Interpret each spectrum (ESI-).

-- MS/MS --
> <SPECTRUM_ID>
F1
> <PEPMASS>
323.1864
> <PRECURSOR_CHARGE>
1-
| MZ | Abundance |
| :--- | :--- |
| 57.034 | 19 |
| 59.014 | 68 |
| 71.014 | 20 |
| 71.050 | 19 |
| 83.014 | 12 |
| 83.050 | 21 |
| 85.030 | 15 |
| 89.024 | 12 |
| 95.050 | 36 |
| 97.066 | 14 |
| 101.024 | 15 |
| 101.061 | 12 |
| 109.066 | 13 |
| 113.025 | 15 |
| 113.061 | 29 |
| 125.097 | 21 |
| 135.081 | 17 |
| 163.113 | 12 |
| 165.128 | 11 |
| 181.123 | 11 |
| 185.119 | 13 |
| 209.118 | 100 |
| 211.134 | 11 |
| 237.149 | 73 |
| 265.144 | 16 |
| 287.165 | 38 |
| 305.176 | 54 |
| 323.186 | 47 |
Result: Likely formula C18H28O5 ([M-H]-, ion C18H27O5-). Confidence 0.97. Energy setting: 27.5.
Annotated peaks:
  57.034 = C3H5O-
  59.014 = C2H3O2-
  71.014 = C3H3O2-
  71.050 = C4H7O-
  83.014 = C4H3O2-
  83.050 = C5H7O-
  85.030 = C4H5O2-
  89.024 = C3H5O3-
  95.050 = C6H7O-
  97.066 = C6H9O-
  101.024 = C4H5O3-
  101.061 = C5H9O2-
  109.066 = C7H9O-
  113.025 = C5H5O3-
  113.061 = C6H9O2-
  125.097 = C8H13O- (loss of C10H14O4)
  135.081 = C9H11O- (loss of C9H16O4)
  163.113 = C11H15O- (loss of C7H12O4)
  181.123 = C11H17O2- (loss of C7H10O3)
  185.119 = C10H17O3- (loss of C8H10O2)
  209.118 = C12H17O3- (loss of C6H10O2)
  211.134 = C12H19O3- (loss of C6H8O2)
  237.149 = C14H21O3- (loss of C4H6O2)
  287.165 = C18H23O3- (loss of 2 H2O)
  305.176 = C18H25O4- (loss of H2O)
  323.186 = C18H27O5- (precursor)

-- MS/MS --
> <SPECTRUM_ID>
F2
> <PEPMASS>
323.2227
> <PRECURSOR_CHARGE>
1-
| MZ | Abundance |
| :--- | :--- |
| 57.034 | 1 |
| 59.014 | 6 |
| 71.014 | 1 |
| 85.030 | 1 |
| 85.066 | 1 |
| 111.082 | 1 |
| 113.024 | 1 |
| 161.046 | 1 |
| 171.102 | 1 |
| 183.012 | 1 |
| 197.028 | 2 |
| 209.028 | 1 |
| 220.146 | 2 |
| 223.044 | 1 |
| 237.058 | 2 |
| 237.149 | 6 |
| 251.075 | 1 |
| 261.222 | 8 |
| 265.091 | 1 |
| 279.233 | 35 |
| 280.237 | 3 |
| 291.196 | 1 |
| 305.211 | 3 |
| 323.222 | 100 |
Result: Likely formula C19H32O4 ([M-H]-, ion C19H31O4-). Confidence 0.94. Energy setting: 27.5.
Annotated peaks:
  59.014 = C2H3O2-
  71.014 = C3H3O2-
  85.066 = C5H9O-
  237.149 = C14H21O3- (loss of C5H10O)
  261.222 = C18H29O- (loss of CH2O3)
  279.233 = C18H31O2- (loss of CO2)
  323.222 = C19H31O4- (precursor)

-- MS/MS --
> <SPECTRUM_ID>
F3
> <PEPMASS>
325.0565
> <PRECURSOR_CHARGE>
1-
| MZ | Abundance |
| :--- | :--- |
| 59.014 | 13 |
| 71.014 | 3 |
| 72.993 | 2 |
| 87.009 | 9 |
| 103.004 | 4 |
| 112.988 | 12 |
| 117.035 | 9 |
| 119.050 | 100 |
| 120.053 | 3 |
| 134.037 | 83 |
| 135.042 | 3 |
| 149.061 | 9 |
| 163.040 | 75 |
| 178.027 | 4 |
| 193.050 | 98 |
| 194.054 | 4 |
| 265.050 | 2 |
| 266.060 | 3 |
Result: Likely formula C14H14O9 ([M-H]-, ion C14H13O9-). Class: Cinnamic acids and derivatives. Confidence 0.97. Energy setting: 27.5.
Annotated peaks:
  59.014 = C2H3O2-
  87.009 = C3H3O3-
  112.988 = C4HO4-
  117.035 = C8H5O-
  119.050 = C8H7O-
  134.037 = C8H6O2-•
  149.061 = C9H9O2- (loss of C5H4O7)
  163.040 = C9H7O3- (loss of C5H6O6)
  193.050 = C10H9O4- (loss of C4H4O5)
Possible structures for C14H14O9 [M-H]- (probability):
  0.49 Fertaric acid, COc1cc(C=CC(=O)OC(C(=O)O)C(O)C(=O)O)ccc1O
  0.05 COc1cc(C=CC(=O)OC(=O)C(O)C(O)C(=O)O)ccc1O
  0.46 not listed

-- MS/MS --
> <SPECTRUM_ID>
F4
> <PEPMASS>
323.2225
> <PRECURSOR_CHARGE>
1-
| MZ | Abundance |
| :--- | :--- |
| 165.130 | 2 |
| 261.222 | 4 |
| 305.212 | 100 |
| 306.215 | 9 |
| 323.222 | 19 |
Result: Likely formula C19H32O4 ([M-H]-, ion C19H31O4-). Confidence 0.98. Energy setting: 27.5.
Annotated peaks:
  305.212 = C19H29O3- (loss of H2O)
  323.222 = C19H31O4- (precursor)

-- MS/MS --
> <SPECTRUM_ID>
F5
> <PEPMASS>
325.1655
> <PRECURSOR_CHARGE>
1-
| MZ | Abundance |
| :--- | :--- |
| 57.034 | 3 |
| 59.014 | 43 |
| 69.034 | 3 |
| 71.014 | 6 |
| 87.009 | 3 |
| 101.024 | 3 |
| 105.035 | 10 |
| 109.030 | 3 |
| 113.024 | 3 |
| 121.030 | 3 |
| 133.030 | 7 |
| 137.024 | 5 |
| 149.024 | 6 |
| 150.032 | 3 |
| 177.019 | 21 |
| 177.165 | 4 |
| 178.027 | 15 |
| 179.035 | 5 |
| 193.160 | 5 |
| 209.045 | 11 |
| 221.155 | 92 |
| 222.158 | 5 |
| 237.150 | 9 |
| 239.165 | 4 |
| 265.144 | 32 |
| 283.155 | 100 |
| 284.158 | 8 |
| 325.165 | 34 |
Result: The ion is C17H25O6-. Confidence 1.00. Energy setting: 27.5.
Annotated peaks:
  59.014 = C2H3O2-
  71.014 = C3H3O2-
  105.035 = C7H5O-
  133.030 = C8H5O2- (loss of C9H20O4)
  137.024 = C7H5O3- (loss of C10H20O3)
  149.024 = C8H5O3- (loss of C9H20O3)
  177.019 = C9H5O4- (loss of C8H20O2)
  177.165 = C13H21- (loss of C4H4O6)
  178.027 = C9H6O4-•
  179.035 = C9H7O4- (loss of C8H18O2)
  193.160 = C13H21O- (loss of C4H4O5)
  209.045 = C10H9O5- (loss of C7H16O)
  221.155 = C14H21O2- (loss of C3H4O4)
  237.150 = C14H21O3- (loss of C3H4O3)
  283.155 = C15H23O5- (loss of C2H2O)
  325.165 = C17H25O6- (precursor)

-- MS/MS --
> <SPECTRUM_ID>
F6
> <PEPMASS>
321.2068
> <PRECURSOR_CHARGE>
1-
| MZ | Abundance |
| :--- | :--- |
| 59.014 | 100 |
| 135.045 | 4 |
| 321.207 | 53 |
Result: The ion is C19H29O4-. Confidence 0.99. Energy setting: 27.5.
Annotated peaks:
  59.014 = C2H3O2-
  321.207 = C19H29O4- (precursor)

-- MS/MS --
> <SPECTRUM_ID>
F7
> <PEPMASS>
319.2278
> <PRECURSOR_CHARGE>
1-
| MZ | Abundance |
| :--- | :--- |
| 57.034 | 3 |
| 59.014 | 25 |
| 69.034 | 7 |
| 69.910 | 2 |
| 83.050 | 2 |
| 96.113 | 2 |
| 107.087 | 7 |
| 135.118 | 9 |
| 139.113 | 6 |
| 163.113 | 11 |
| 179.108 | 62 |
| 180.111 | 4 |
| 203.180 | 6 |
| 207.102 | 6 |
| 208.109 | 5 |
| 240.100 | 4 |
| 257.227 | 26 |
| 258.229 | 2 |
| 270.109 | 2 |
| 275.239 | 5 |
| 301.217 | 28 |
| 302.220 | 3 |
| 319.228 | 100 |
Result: [M-H]- of FA 20:4;O, C20H32O3; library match, given at the level the spectrum supports. (fatty acid). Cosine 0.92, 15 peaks. Energy setting: 27.5.
Annotated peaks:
  59.014 = C2H3O2-
  69.034 = C4H5O-
  107.087 = C8H11-
  135.118 = C10H15- (loss of C10H16O3)
  139.113 = C9H15O- (loss of C11H16O2)
  163.113 = C11H15O- (loss of C9H16O2)
  179.108 = C11H15O2- (loss of C9H16O)
  203.180 = C15H23- (loss of C5H8O3)
  207.102 = C12H15O3- (loss of C8H16)
  257.227 = C19H29- (loss of CH2O3)
  275.239 = C19H31O- (loss of CO2)
  301.217 = C20H29O2- (loss of H2O)
  319.228 = C20H31O3- (precursor)

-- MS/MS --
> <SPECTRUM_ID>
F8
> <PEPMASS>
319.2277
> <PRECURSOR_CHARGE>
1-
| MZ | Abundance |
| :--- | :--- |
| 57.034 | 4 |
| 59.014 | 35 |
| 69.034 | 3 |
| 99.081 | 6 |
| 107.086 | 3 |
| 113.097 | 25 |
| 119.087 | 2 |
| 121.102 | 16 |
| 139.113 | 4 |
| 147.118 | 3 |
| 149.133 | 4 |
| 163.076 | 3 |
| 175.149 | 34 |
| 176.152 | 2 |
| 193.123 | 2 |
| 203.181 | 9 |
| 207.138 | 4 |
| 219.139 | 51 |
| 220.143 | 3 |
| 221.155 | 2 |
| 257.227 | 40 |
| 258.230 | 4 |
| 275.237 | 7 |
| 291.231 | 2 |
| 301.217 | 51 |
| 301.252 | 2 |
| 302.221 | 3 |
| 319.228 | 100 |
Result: The ion is C20H31O3-. Class: Fatty Acyls. Confidence 1.00. Energy setting: 27.5.
Annotated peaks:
  57.034 = C3H5O-
  59.014 = C2H3O2-
  69.034 = C4H5O-
  99.081 = C6H11O-
  107.086 = C8H11-
  113.097 = C7H13O-
  119.087 = C9H11-
  121.102 = C9H13- (loss of C11H18O3)
  139.113 = C9H15O- (loss of C11H16O2)
  147.118 = C11H15- (loss of C9H16O3)
  149.133 = C11H17- (loss of C9H14O3)
  163.076 = C10H11O2- (loss of C10H20O)
  175.149 = C13H19- (loss of C7H12O3)
  193.123 = C12H17O2- (loss of C8H14O)
  203.181 = C15H23- (loss of C5H8O3)
  219.139 = C14H19O2- (loss of C6H12O)
  221.155 = C14H21O2- (loss of C6H10O)
  257.227 = C19H29- (loss of CH2O3)
  301.217 = C20H29O2- (loss of H2O)
  319.228 = C20H31O3- (precursor)

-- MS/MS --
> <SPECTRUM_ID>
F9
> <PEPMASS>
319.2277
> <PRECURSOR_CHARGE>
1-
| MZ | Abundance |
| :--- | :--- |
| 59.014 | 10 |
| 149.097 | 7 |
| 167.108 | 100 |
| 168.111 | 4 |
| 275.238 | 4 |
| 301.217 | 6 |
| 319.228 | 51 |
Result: The ion is C20H31O3-. Confidence 0.99. Energy setting: 27.5.
Annotated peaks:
  59.014 = C2H3O2-
  149.097 = C10H13O- (loss of C10H18O2)
  167.108 = C10H15O2- (loss of C10H16O)
  301.217 = C20H29O2- (loss of H2O)
  319.228 = C20H31O3- (precursor)

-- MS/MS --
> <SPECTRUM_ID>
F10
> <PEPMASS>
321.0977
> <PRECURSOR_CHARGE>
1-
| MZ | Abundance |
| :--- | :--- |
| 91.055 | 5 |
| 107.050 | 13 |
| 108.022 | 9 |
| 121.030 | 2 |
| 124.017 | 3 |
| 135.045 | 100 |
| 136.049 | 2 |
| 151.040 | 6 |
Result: Likely formula C16H18O7 ([M-H]-, ion C16H17O7-). Confidence 0.87. Energy setting: 27.5.
Annotated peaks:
  91.055 = C7H7-
  107.050 = C7H7O-
  135.045 = C8H7O2- (loss of C8H10O5)
  151.040 = C8H7O3- (loss of C8H10O4)

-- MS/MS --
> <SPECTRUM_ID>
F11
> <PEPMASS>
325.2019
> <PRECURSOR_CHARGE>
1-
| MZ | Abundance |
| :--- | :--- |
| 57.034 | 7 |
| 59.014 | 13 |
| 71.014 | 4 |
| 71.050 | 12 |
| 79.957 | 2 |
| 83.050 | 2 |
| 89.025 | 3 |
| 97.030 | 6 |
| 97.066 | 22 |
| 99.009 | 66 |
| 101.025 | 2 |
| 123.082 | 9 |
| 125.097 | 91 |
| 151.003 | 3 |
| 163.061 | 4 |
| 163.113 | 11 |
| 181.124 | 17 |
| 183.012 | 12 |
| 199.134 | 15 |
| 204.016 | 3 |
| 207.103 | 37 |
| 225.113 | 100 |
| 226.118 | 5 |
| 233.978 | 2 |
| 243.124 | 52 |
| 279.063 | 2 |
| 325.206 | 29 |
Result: Likely formula C18H30O5 ([M-H]-, ion C18H29O5-). Class: Fatty Acyls. Confidence 0.98. Energy setting: 27.5.
Annotated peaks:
  57.034 = C3H5O-
  59.014 = C2H3O2-
  71.014 = C3H3O2-
  71.050 = C4H7O-
  97.030 = C5H5O2-
  97.066 = C6H9O-
  99.009 = C4H3O3-
  123.082 = C8H11O-
  125.097 = C8H13O-
  163.113 = C11H15O- (loss of C7H14O4)
  181.124 = C11H17O2- (loss of C7H12O3)
  199.134 = C11H19O3- (loss of C7H10O2)
  207.103 = C12H15O3- (loss of C6H14O2)
  225.113 = C12H17O4- (loss of C6H12O)
  243.124 = C12H19O5- (loss of C6H10)
  325.206 = C18H29O5- (precursor)

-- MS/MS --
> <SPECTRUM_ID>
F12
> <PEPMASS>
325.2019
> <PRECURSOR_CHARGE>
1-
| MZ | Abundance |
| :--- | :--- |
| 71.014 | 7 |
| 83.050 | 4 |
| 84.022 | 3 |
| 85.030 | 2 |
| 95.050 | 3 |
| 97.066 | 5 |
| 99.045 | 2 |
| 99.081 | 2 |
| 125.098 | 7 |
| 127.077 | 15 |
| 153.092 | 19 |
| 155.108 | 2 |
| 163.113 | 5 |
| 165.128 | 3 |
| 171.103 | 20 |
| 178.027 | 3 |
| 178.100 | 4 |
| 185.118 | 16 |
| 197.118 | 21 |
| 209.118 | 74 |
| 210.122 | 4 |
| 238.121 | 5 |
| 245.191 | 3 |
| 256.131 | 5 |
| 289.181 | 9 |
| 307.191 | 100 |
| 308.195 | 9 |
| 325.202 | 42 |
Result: Likely formula C18H30O5 ([M-H]-, ion C18H29O5-). Confidence 0.99. Energy setting: 27.5.
Annotated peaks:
  71.014 = C3H3O2-
  83.050 = C5H7O-
  97.066 = C6H9O-
  125.098 = C8H13O-
  127.077 = C7H11O2- (loss of C11H18O3)
  153.092 = C9H13O2- (loss of C9H16O3)
  163.113 = C11H15O- (loss of C7H14O4)
  171.103 = C9H15O3- (loss of C9H14O2)
  185.118 = C10H17O3- (loss of C8H12O2)
  197.118 = C11H17O3- (loss of C7H12O2)
  209.118 = C12H17O3- (loss of C6H12O2)
  289.181 = C18H25O3- (loss of 2 H2O)
  307.191 = C18H27O4- (loss of H2O)
  325.202 = C18H29O5- (precursor)

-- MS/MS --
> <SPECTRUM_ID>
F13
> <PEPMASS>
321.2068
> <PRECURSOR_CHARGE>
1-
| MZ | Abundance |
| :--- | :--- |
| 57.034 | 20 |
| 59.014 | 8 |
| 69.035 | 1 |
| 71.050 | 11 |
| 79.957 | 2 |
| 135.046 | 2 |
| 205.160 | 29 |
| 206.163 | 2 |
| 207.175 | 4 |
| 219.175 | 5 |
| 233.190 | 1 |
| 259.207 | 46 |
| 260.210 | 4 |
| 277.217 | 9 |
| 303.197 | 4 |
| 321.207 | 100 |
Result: The ion is C19H29O4-. Confidence 1.00. Energy setting: 27.5.
Annotated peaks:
  57.034 = C3H5O-
  59.014 = C2H3O2-
  71.050 = C4H7O-
  135.046 = C8H7O2- (loss of C11H22O2)
  205.160 = C14H21O- (loss of C5H8O3)
  259.207 = C18H27O- (loss of CH2O3)
  277.217 = C18H29O2- (loss of CO2)
  303.197 = C19H27O3- (loss of H2O)
  321.207 = C19H29O4- (precursor)

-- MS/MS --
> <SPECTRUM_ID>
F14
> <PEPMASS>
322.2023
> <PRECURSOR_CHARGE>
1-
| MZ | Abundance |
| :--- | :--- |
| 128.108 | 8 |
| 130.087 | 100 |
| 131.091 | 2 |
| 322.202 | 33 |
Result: Likely formula C18H29NO4 ([M-H]-, ion C18H28NO4-). Class: Carboxylic acids and derivatives. Confidence 0.98. Energy setting: 27.5.
Annotated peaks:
  128.108 = C7H14NO- (loss of C11H14O3)
  130.087 = C6H12NO2- (loss of C12H16O2)
  322.202 = C18H28NO4- (precursor)
Possible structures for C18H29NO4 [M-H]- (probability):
  0.30 JA-L-Ile, CCC=CCC1C(=O)CCC1CC(=O)NC(C(=O)O)C(C)CC
  0.13 CCC=CCC1C(=O)CCC1CC(=O)NC(CC(C)C)C(=O)O
  0.57 not listed

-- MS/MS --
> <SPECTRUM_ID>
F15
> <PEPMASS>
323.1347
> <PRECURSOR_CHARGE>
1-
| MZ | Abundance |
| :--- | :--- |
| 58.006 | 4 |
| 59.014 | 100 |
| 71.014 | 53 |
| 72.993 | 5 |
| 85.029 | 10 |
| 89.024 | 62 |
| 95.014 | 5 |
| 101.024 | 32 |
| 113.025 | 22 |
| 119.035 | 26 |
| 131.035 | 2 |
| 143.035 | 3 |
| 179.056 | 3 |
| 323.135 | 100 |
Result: The ion is C13H23O9-. Confidence 1.00. Energy setting: 27.5.
Annotated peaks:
  59.014 = C2H3O2-
  71.014 = C3H3O2-
  72.993 = C2HO3-
  85.029 = C4H5O2-
  89.024 = C3H5O3-
  95.014 = C5H3O2-
  101.024 = C4H5O3-
  113.025 = C5H5O3-
  119.035 = C4H7O4-
  323.135 = C13H23O9- (precursor)

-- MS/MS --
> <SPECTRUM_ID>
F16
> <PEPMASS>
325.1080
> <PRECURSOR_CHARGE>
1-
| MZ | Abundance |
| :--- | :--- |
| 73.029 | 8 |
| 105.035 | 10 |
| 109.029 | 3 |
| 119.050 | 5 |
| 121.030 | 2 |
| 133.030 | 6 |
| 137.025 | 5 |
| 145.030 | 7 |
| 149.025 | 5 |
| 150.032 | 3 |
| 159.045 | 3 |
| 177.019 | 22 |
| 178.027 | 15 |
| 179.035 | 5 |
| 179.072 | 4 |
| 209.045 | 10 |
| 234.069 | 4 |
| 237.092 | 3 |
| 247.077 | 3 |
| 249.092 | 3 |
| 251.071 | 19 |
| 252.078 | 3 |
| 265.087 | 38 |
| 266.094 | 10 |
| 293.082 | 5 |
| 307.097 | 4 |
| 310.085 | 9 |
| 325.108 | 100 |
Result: The ion is C19H17O5-. Confidence 0.99. Energy setting: 27.5.
Annotated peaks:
  73.029 = C3H5O2-
  105.035 = C7H5O-
  109.029 = C6H5O2-
  119.050 = C8H7O-
  121.030 = C7H5O2-
  133.030 = C8H5O2- (loss of C11H12O3)
  137.025 = C7H5O3- (loss of C12H12O2)
  145.030 = C9H5O2- (loss of C10H12O3)
  149.025 = C8H5O3- (loss of C11H12O2)
  159.045 = C10H7O2- (loss of C9H10O3)
  177.019 = C9H5O4- (loss of C10H12O)
  178.027 = C9H6O4-•
  179.035 = C9H7O4- (loss of C10H10O)
  179.072 = C10H11O3- (loss of C9H6O2)
  209.045 = C10H9O5- (loss of C9H8)
  234.069 = C16H10O2-•
  237.092 = C16H13O2- (loss of C3H4O3)
  247.077 = C17H11O2- (loss of C2H6O3)
  249.092 = C17H13O2- (loss of C2H4O3)
  251.071 = C16H11O3- (loss of C3H6O2)
  265.087 = C17H13O3- (loss of C2H4O2)
  293.082 = C18H13O4- (loss of CH4O)
  310.085 = C18H14O5-•
  325.108 = C19H17O5- (precursor)

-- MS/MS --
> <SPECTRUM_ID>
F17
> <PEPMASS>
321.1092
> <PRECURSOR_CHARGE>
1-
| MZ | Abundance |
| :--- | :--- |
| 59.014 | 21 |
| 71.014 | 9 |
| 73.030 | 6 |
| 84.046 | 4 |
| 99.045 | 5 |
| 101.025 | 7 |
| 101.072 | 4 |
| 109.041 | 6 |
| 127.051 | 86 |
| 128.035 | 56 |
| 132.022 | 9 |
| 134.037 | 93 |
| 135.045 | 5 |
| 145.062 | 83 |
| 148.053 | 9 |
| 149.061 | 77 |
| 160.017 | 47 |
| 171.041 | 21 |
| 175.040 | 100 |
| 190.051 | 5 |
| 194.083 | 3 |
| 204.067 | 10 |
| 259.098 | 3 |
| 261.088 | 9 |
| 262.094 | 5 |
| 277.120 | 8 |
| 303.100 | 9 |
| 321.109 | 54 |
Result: The ion is C15H17N2O6-. Confidence 1.00. Energy setting: 27.5.
Annotated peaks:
  59.014 = C2H3O2-
  71.014 = C3H3O2-
  73.030 = C3H5O2-
  99.045 = C5H7O2-
  101.025 = C4H5O3-
  101.072 = C4H9N2O-
  109.041 = C5H5N2O-
  127.051 = C5H7N2O2- (loss of C10H10O4)
  128.035 = C5H6NO3- (loss of C10H11NO3)
  134.037 = C8H6O2-•
  135.045 = C8H7O2- (loss of C7H10N2O4)
  145.062 = C5H9N2O3- (loss of C10H8O3)
  149.061 = C9H9O2- (loss of C6H8N2O4)
  171.041 = C6H7N2O4- (loss of C9H10O2)
  175.040 = C10H7O3- (loss of C5H10N2O3)
  190.051 = C10H8NO3- (loss of C5H9NO3)
  204.067 = C11H10NO3- (loss of C4H7NO3)
  261.088 = C13H13N2O4- (loss of C2H4O2)
  277.120 = C14H17N2O4- (loss of CO2)
  303.100 = C15H15N2O5- (loss of H2O)
  321.109 = C15H17N2O6- (precursor)

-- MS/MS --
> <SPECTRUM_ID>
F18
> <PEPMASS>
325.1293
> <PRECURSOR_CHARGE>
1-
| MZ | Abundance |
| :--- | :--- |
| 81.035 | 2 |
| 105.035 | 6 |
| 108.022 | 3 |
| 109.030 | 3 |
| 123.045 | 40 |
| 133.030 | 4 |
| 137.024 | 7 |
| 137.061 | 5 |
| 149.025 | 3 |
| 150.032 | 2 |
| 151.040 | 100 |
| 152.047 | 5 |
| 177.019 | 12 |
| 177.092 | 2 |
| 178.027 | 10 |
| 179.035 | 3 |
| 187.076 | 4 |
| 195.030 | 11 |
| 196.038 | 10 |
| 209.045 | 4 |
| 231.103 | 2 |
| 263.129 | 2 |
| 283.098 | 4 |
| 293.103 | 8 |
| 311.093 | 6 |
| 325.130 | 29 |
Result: Likely formula C16H22O7 ([M-H]-, ion C16H21O7-). Confidence 0.99. Energy setting: 27.5.
Annotated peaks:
  105.035 = C7H5O-
  123.045 = C7H7O2-
  133.030 = C8H5O2- (loss of C8H16O5)
  137.024 = C7H5O3- (loss of C9H16O4)
  137.061 = C8H9O2- (loss of C8H12O5)
  151.040 = C8H7O3- (loss of C8H14O4)
  177.019 = C9H5O4- (loss of C7H16O3)
  178.027 = C9H6O4-•
  187.076 = C12H11O2- (loss of C4H10O5)
  195.030 = C9H7O5- (loss of C7H14O2)
  209.045 = C10H9O5- (loss of C6H12O2)
  293.103 = C15H17O6- (loss of CH4O)
  325.130 = C16H21O7- (precursor)

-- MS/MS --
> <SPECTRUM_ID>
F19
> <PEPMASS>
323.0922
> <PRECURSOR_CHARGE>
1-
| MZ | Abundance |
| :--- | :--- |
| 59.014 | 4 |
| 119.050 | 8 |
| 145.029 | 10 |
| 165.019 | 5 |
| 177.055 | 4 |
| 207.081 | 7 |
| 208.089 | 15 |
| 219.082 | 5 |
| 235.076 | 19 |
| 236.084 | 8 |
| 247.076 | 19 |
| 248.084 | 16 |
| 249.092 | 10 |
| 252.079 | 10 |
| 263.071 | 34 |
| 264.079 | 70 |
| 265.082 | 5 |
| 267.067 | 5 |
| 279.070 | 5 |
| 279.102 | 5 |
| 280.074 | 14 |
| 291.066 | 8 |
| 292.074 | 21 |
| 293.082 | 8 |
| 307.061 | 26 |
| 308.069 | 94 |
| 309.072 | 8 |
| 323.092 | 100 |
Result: The ion is C19H15O5-. Confidence 1.00. Energy setting: 27.5.
Annotated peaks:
  59.014 = C2H3O2-
  119.050 = C8H7O-
  145.029 = C9H5O2- (loss of C10H10O3)
  165.019 = C8H5O4- (loss of C11H10O)
  177.055 = C10H9O3- (loss of C9H6O2)
  207.081 = C15H11O- (loss of C4H4O4)
  208.089 = C15H12O-•
  219.082 = C16H11O- (loss of C3H4O4)
  235.076 = C16H11O2- (loss of C3H4O3)
  247.076 = C17H11O2- (loss of C2H4O3)
  248.084 = C17H12O2-•
  249.092 = C17H13O2- (loss of C2H2O3)
  252.079 = C16H12O3-•
  263.071 = C17H11O3- (loss of C2H4O2)
  264.079 = C17H12O3-•
  267.067 = C16H11O4- (loss of C3H4O)
  279.102 = C18H15O3- (loss of CO2)
  280.074 = C17H12O4-•
  291.066 = C18H11O4- (loss of CH4O)
  292.074 = C18H12O4-•
  293.082 = C18H13O4- (loss of CH2O)
  308.069 = C18H12O5-•
  323.092 = C19H15O5- (precursor)

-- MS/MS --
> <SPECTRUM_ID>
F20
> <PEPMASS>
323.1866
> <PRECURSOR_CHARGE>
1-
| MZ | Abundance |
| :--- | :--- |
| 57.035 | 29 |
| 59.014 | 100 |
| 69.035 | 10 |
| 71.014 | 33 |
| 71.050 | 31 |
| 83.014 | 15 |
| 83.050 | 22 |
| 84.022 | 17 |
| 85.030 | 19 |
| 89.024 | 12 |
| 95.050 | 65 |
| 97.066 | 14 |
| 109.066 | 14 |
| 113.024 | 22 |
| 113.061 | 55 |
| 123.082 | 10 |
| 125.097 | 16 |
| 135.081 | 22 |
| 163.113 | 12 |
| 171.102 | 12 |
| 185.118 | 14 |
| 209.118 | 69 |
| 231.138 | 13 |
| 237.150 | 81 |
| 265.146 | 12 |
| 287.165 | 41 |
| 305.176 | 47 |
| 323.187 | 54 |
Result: Likely formula C18H28O5 ([M-H]-, ion C18H27O5-). Confidence 0.97. Energy setting: 27.5.
Annotated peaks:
  57.035 = C3H5O-
  59.014 = C2H3O2-
  69.035 = C4H5O-
  71.014 = C3H3O2-
  71.050 = C4H7O-
  83.014 = C4H3O2-
  83.050 = C5H7O-
  85.030 = C4H5O2-
  89.024 = C3H5O3-
  95.050 = C6H7O-
  97.066 = C6H9O-
  109.066 = C7H9O-
  113.024 = C5H5O3-
  113.061 = C6H9O2-
  123.082 = C8H11O-
  125.097 = C8H13O- (loss of C10H14O4)
  135.081 = C9H11O- (loss of C9H16O4)
  163.113 = C11H15O- (loss of C7H12O4)
  171.102 = C9H15O3- (loss of C9H12O2)
  185.118 = C10H17O3- (loss of C8H10O2)
  209.118 = C12H17O3- (loss of C6H10O2)
  237.150 = C14H21O3- (loss of C4H6O2)
  265.146 = C15H21O4- (loss of C3H6O)
  287.165 = C18H23O3- (loss of 2 H2O)
  305.176 = C18H25O4- (loss of H2O)
  323.187 = C18H27O5- (precursor)

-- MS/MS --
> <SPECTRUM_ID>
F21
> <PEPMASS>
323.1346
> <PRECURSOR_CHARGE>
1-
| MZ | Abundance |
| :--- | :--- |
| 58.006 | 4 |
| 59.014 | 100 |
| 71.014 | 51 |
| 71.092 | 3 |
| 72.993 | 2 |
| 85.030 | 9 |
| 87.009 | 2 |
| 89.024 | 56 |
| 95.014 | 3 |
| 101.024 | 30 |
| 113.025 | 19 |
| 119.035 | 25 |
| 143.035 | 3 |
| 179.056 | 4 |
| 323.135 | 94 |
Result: The ion is C13H23O9-. Confidence 1.00. Energy setting: 27.5.
Annotated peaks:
  59.014 = C2H3O2-
  71.014 = C3H3O2-
  85.030 = C4H5O2-
  89.024 = C3H5O3-
  101.024 = C4H5O3-
  113.025 = C5H5O3-
  119.035 = C4H7O4-
  179.056 = C6H11O6- (loss of C7H12O3)
  323.135 = C13H23O9- (precursor)

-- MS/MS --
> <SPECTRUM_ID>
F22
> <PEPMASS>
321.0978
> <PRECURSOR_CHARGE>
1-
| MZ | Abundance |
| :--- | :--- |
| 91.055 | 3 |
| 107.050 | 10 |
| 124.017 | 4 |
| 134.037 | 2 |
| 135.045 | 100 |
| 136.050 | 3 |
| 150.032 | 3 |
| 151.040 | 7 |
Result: Likely formula C16H18O7 ([M-H]-, ion C16H17O7-). Confidence 0.87. Energy setting: 27.5.
Annotated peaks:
  107.050 = C7H7O-
  135.045 = C8H7O2- (loss of C8H10O5)
  151.040 = C8H7O3- (loss of C8H10O4)

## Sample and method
Study organism: Adiantum capillus-veneris
MS platform: Q Exactive
Dataset: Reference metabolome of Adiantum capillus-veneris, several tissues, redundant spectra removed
